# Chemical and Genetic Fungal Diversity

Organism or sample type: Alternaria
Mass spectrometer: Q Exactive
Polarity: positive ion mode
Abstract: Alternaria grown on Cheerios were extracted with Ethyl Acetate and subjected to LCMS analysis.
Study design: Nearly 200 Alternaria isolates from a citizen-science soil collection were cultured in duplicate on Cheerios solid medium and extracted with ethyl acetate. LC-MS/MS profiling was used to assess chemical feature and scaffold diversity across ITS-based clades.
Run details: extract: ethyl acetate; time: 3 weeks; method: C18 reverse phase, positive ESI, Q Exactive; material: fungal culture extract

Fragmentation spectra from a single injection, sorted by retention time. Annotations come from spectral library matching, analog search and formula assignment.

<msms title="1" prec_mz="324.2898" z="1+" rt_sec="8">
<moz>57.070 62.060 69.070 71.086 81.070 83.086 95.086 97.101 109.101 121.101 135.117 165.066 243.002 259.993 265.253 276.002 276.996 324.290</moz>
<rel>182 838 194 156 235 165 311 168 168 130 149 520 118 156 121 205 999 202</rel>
<ion>"C4H9+" "C2H8NO+" "C5H9+" "C5H11+" "C6H9+" "C6H11+" "C7H11+" "C7H13+" "C8H13+" "" "C10H15+" "" "" "" "C18H33O+" "" "" "C20H38NO2+ (precursor)"</ion>
</msms>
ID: Lipid: NAE 18:2 (C20H37NO2, [M+H]+).

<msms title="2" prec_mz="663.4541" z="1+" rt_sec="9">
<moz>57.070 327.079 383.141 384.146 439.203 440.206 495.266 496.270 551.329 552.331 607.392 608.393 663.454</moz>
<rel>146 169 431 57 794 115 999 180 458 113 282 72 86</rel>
<ion>"" "C18H16O4P+" "C22H24O4P+" "" "C26H32O4P+" "" "C30H40O4P+" "" "C34H48O4P+" "" "C38H56O4P+" "" "C42H64O4P+ (precursor)"</ion>
</msms>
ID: [M+H]+ of Tris(2,4-di-tert-butylphenyl)phosphate (C42H63O4P); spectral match. C(C)(C)(C)c1ccc(OP(=O)(Oc2ccc(C(C)(C)C)cc2C(C)(C)C)Oc2ccc(C(C)(C)C)cc2C(C)(C)C)c(C(C)(C)C)c1

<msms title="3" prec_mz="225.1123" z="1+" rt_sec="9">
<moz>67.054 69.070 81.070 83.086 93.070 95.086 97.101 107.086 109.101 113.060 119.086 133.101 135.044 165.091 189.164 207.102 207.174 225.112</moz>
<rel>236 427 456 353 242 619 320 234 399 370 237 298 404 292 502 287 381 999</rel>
<ion>"C5H7+" "C5H9+" "C6H9+" "C6H11+" "C7H9+" "C7H11+" "C7H13+" "C8H11+" "C8H13+" "C6H9O2+" "C9H11+" "C10H13+" "C8H7O2+" "C10H13O2+" "" "C12H15O3+" "" "C12H17O4+ (precursor)"</ion>
</msms>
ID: Composition C12H17O4+; not identified further. (p = 0.94)

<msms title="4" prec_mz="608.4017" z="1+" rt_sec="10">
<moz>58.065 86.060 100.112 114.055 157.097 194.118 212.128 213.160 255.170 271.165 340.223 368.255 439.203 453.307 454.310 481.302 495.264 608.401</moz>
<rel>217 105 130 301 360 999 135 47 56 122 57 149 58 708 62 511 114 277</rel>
<ion>"C3H8N+" "C4H8NO+" "C6H14N+" "C5H8NO2+" "C7H13N2O2+" "C11H16NO2+" "C11H18NO3+" "C11H21N2O2+" "C13H23N2O3+" "C13H23N2O4+" "C17H30N3O4+" "C19H34N3O4+" "" "C23H41N4O5+" "" "C24H41N4O6+" "" "C31H54N5O7+ (precursor)"</ion>
</msms>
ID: C31H54N5O7+; most likely C31H53N5O7 as [M+H]+. No structure assigned. Class: Peptidomimetics. (p = 0.98).
Possible structures for C31H53N5O7 [M+H]+ (probability): CCC(C)C1NC(=O)C2CCCN2C(=O)C(C(C)CC)OC(=O)CCNC(=O)C(C)N(C)C(=O)C(C(C)CC)N(C)C1=O: 0.07; CCC(C)C1N=C(O)C2CCCN2C(=O)C(CC(C)C)OC(=O)CCN=C(O)C(C)N(C)C(=O)C(C(C)CC)N(C)C1=O: 0.06; other: 0.87

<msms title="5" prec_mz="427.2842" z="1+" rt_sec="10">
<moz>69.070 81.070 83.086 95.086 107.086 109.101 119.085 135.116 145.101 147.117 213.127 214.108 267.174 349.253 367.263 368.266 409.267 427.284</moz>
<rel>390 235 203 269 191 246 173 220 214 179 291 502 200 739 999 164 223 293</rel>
<ion>"C5H9+" "C6H9+" "C6H11+" "C7H11+" "C8H11+" "C8H13+" "C9H11+" "C10H15+" "C11H13+" "C11H15+" "C15H17O+" "" "C19H23O+" "C25H33O+" "C25H35O2+" "" "" "C27H39O4+ (precursor)"</ion>
</msms>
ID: Composition C27H39O4+; not identified further. (p = 0.99)

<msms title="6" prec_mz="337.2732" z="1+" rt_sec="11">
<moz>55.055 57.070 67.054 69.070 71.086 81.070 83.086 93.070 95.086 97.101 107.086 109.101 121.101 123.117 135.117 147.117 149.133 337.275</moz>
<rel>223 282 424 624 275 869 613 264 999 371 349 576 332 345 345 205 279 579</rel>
<ion>"C4H7+" "C4H9+" "C5H7+" "C5H9+" "C5H11+" "C6H9+" "C6H11+" "C7H9+" "C7H11+" "C7H13+" "C8H11+" "C8H13+" "" "C9H15+" "C10H15+" "C11H15+" "C11H17+" "C21H37O3+ (precursor)"</ion>
</msms>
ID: Composition C21H37O3+; not identified further. (p = 1.00)

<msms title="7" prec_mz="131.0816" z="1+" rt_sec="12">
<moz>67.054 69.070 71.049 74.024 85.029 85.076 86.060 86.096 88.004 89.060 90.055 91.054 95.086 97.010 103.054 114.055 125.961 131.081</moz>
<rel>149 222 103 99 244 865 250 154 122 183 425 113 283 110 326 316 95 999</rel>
<ion>"" "" "C4H7O+" "C2H4NO2+" "C4H5O2+" "C4H9N2+" "C4H8NO+" "" "" "C4H9O2+" "C3H8NO2+" "" "" "" "" "C5H8NO2+" "" "C5H11N2O2+ (precursor)"</ion>
</msms>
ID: Composition C5H11N2O2+; not identified further. (p = 1.00)

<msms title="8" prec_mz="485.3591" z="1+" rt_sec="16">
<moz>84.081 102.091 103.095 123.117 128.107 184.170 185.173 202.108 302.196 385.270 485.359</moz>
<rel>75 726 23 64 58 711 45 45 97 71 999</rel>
<ion>"C5H10N+" "C5H12NO+" "" "C9H15+" "C7H14NO+" "C11H22NO+" "" "C9H16NO4+" "C15H28NO5+" "C20H37N2O5+" "C26H49N2O6+ (precursor)"</ion>
</msms>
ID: C26H49N2O6+; most likely C26H48N2O6 as [M+H]+. No structure assigned. Class: Piperidines. (p = 0.98).
Possible structures for C26H48N2O6 [M+H]+ (probability): CC1(C)CC(OC(=O)CCC(=O)OC2CC(C)(C)N(CCO)C(C)(C)C2)CC(C)(C)N1CCO: 0.49; CCON1C(C)(C)CC(OC(=O)CCC(=O)OC2CC(C)(C)N(OCC)C(C)(C)C2)CC1(C)C: 0.05; other: 0.46

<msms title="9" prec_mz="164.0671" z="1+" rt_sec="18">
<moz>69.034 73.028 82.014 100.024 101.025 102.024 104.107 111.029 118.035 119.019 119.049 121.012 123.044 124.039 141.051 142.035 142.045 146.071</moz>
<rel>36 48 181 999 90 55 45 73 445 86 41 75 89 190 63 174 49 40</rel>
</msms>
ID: No annotation.

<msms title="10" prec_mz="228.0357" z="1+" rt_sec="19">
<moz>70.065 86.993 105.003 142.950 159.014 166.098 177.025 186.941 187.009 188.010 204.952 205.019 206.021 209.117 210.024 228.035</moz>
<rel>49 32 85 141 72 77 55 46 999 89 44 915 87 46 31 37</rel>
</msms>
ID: Unknown.

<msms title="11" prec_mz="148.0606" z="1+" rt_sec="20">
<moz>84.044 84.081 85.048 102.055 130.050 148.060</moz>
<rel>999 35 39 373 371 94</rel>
<ion>"C4H6NO+" "" "" "C4H8NO2+" "C5H8NO3+" "C5H10NO4+ (precursor)"</ion>
</msms>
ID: Level 2: glutamic acid | C5H9NO4 | [M+H]+ | NC(CCC(=O)O)C(=O)O

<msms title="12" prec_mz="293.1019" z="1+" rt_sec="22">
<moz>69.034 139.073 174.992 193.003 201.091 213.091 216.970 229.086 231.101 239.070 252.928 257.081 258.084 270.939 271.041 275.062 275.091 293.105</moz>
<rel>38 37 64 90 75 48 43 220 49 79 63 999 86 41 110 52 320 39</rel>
<ion>"C4H5O+" "" "" "" "C13H13O2+" "C14H13O2+" "" "C14H13O3+" "C14H15O3+" "C15H11O3+" "" "C15H13O4+" "" "" "" "" "C15H15O5+" "C15H17O6+ (precursor)"</ion>
</msms>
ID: Formula C15H16O6, ion [M+H]+. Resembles Altenuene (COc1cc(O)c2c(c1)C1=CC(O)C(O)CC1(C)OC2=O) but not peak for peak; possibly an isomer. Class: Benzopyrans.
